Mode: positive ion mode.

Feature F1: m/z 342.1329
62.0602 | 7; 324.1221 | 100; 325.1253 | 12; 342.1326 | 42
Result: C19H20NO5+; most likely C19H19NO5 as [M+H]+. No structure assigned. Estimated probability 0.91. Elutes at 350 s.
Annotated peaks: m/z 342.1326 C19H20NO5+ (precursor); m/z 324.1221 C19H18NO4+; m/z 62.0602 C2H8NO+

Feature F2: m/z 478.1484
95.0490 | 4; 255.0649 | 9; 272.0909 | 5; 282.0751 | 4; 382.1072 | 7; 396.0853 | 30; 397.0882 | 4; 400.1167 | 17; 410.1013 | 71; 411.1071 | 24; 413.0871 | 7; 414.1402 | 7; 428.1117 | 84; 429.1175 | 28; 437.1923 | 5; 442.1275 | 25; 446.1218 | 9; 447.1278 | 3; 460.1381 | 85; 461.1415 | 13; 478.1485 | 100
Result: C26H24NO8+; most likely C26H23NO8 as [M+H]+. No structure assigned. Estimated probability 0.96. Elutes at 350 s.
Annotated peaks: m/z 478.1485 C26H24NO8+ (precursor); m/z 460.1381 C26H22NO7+; m/z 446.1218 C25H20NO7+; m/z 442.1275 C26H20NO6+; m/z 428.1117 C25H18NO6+; m/z 410.1013 C25H16NO5+; m/z 400.1167 C24H18NO5+; m/z 396.0853 C24H14NO5+; m/z 382.1072 C24H16NO4+; m/z 282.0751 C16H12NO4+; m/z 272.0909 C15H14NO4+; m/z 255.0649 C15H11O4+; m/z 95.0490 C6H7O+

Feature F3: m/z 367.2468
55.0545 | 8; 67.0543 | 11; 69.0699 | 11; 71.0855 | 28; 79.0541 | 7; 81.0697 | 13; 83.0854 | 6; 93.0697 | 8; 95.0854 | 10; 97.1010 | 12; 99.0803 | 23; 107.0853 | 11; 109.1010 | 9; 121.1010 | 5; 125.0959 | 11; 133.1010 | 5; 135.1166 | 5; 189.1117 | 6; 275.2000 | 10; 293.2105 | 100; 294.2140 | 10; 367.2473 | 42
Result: Ion formula C21H35O5+; adduct and structure open. Estimated probability 0.96. Elutes at 351 s.
Annotated peaks: m/z 367.2473 C21H35O5+ (precursor); m/z 293.2105 C18H29O3+; m/z 275.2000 C18H27O2+; m/z 189.1117 C9H17O4+; m/z 135.1166 C10H15+; m/z 133.1010 C10H13+; m/z 125.0959 C8H13O+; m/z 109.1010 C8H13+; m/z 107.0853 C8H11+; m/z 99.0803 C6H11O+; m/z 97.1010 C7H13+; m/z 95.0854 C7H11+; m/z 93.0697 C7H9+; m/z 83.0854 C6H11+; m/z 81.0697 C6H9+; m/z 79.0541 C6H7+; m/z 71.0855 C5H11+; m/z 69.0699 C5H9+; m/z 67.0543 C5H7+; m/z 55.0545 C4H7+

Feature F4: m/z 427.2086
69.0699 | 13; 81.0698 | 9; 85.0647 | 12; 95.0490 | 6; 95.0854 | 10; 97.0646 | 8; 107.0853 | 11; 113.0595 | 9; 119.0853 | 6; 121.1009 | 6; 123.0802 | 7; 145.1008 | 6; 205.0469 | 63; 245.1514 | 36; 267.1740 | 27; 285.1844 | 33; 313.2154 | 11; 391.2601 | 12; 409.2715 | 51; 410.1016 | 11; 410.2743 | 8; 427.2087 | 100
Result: C23H32NaO6+; most likely C23H32O6 as [M+Na]+. No structure assigned. Estimated probability 0.92. Elutes at 351 s.
Annotated peaks: m/z 427.2087 C23H32NaO6+ (precursor); m/z 313.2154 C21H29O2+; m/z 285.1844 C19H25O2+; m/z 267.1740 C19H23O+; m/z 245.1514 C14H22NaO2+; m/z 205.0469 C9H10NaO4+; m/z 145.1008 C11H13+; m/z 123.0802 C8H11O+; m/z 119.0853 C9H11+; m/z 113.0595 C6H9O2+; m/z 107.0853 C8H11+; m/z 97.0646 C6H9O+; m/z 95.0854 C7H11+; m/z 95.0490 C6H7O+; m/z 85.0647 C5H9O+; m/z 81.0698 C6H9+; m/z 69.0699 C5H9+

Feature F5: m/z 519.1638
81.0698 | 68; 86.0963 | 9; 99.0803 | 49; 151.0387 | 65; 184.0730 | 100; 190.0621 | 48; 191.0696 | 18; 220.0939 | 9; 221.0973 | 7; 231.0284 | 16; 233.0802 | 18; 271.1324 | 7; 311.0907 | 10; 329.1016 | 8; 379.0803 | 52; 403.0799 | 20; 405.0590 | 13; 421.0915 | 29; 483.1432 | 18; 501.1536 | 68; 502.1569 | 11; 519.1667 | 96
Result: The ion is best explained as C29H27O9+. Elutes at 352 s.
Annotated peaks: m/z 519.1667 C29H27O9+ (precursor); m/z 501.1536 C29H25O8+; m/z 483.1432 C29H23O7+; m/z 421.0915 C23H17O8+; m/z 405.0590 C22H13O8+; m/z 403.0799 C23H15O7+; m/z 379.0803 C21H15O7+; m/z 329.1016 C18H17O6+; m/z 311.0907 C18H15O5+; m/z 271.1324 C17H19O3+; m/z 233.0802 C13H13O4+; m/z 231.0284 C12H7O5+; m/z 191.0696 C11H11O3+; m/z 190.0621 C11H10O3+•; m/z 184.0730 C9H12O4+•; m/z 151.0387 C8H7O3+; m/z 99.0803 C6H11O+; m/z 81.0698 C6H9+

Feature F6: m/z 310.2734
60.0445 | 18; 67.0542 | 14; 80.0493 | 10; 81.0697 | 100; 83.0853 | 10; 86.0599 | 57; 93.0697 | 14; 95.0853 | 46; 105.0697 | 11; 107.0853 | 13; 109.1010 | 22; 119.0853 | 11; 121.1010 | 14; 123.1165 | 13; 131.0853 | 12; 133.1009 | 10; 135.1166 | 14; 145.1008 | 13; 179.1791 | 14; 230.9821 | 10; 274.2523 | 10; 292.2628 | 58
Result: Ion formula C19H36NO2+; adduct and structure open. Estimated probability 1.00. Elutes at 353 s.
Annotated peaks: m/z 292.2628 C19H34NO+; m/z 274.2523 C19H32N+; m/z 179.1791 C13H23+; m/z 145.1008 C11H13+; m/z 135.1166 C10H15+; m/z 133.1009 C10H13+; m/z 131.0853 C10H11+; m/z 123.1165 C9H15+; m/z 119.0853 C9H11+; m/z 109.1010 C8H13+; m/z 107.0853 C8H11+; m/z 105.0697 C8H9+; m/z 95.0853 C7H11+; m/z 93.0697 C7H9+; m/z 86.0599 C4H8NO+; m/z 83.0853 C6H11+; m/z 81.0697 C6H9+; m/z 80.0493 C5H6N+; m/z 67.0542 C5H7+; m/z 60.0445 C2H6NO+

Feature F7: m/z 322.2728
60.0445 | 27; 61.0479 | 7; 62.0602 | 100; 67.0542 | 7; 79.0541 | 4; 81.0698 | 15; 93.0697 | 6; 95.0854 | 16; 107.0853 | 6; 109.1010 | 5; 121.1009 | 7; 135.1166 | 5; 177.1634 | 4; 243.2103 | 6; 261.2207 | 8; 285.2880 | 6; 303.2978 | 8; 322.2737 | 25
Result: Lipid: NAE 18:3 (C20H35NO2, [M+H]+). Double-bond position and branching are not determined. Elutes at 354 s.
Annotated peaks: m/z 322.2737 C20H36NO2+ (precursor); m/z 261.2207 C18H29O+; m/z 243.2103 C18H27+; m/z 177.1634 C13H21+; m/z 135.1166 C10H15+; m/z 109.1010 C8H13+; m/z 107.0853 C8H11+; m/z 95.0854 C7H11+; m/z 93.0697 C7H9+; m/z 81.0698 C6H9+; m/z 79.0541 C6H7+; m/z 67.0542 C5H7+; m/z 62.0602 C2H8NO+; m/z 60.0445 C2H6NO+

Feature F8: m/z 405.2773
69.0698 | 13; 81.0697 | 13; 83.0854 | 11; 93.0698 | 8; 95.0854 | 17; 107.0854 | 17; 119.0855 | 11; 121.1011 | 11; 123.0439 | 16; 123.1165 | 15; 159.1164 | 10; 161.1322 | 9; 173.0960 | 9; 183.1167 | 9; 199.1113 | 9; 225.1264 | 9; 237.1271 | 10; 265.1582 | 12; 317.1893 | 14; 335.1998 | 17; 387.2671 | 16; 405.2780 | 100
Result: Tentative composition C28H37O2+. Estimated probability 0.89. Elutes at 355 s.
Annotated peaks: m/z 405.2780 C28H37O2+ (precursor); m/z 387.2671 C28H35O+; m/z 335.1998 C23H27O2+; m/z 317.1893 C23H25O+; m/z 265.1582 C19H21O+; m/z 237.1271 C17H17O+; m/z 225.1264 C16H17O+; m/z 199.1113 C14H15O+; m/z 183.1167 C14H15+; m/z 173.0960 C12H13O+; m/z 161.1322 C12H17+; m/z 159.1164 C12H15+; m/z 123.1165 C9H15+; m/z 123.0439 C7H7O2+; m/z 119.0855 C9H11+; m/z 107.0854 C8H11+; m/z 95.0854 C7H11+; m/z 93.0698 C7H9+; m/z 83.0854 C6H11+; m/z 81.0697 C6H9+; m/z 69.0698 C5H9+

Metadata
Sample origin: Alternaria
Acquired on: Q Exactive
Study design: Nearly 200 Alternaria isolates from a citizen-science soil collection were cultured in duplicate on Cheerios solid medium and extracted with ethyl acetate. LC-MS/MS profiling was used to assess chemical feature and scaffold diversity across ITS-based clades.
Material: fungal culture extract
Extract: ethyl acetate
Time: 3 weeks
Method: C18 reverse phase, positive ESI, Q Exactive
Title: Chemical and Genetic Fungal Diversity
Accession: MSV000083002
